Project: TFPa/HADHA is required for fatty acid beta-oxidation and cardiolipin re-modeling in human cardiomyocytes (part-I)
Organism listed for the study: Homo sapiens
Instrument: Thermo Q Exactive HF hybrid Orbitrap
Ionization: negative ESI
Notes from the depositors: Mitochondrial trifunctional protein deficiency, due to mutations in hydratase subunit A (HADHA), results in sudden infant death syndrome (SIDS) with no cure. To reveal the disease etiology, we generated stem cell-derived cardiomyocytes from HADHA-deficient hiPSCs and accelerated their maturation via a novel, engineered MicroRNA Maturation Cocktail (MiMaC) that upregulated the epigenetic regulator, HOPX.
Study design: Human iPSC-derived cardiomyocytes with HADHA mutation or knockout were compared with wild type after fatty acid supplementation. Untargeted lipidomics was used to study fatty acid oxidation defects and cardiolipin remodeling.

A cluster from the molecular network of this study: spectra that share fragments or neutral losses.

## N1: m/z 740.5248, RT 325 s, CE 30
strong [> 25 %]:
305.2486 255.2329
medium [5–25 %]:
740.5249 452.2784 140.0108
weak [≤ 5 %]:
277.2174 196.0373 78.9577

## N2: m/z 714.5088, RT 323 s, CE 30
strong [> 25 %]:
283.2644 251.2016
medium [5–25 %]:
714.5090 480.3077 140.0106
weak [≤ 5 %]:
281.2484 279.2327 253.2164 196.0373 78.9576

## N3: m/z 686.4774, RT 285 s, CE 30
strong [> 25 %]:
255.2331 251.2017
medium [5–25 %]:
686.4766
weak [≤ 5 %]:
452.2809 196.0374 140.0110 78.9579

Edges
N1 = N3 +C4H6 (54.0474)
N2 = N3 +C2H4 (28.0315)

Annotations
N3: PE 16:0_16:2, C37H70NO8P, [M-H]-; phosphatidylethanolamine by its class-specific fragments.
N1: Lipid: PE 16:0_20:3 (C41H76NO8P, [M-H]-).
N2: Head-group and chain ions give phosphatidylethanolamine: PE 16:2_18:0, C39H74NO8P, [M-H]-. Double-bond positions are not determined.
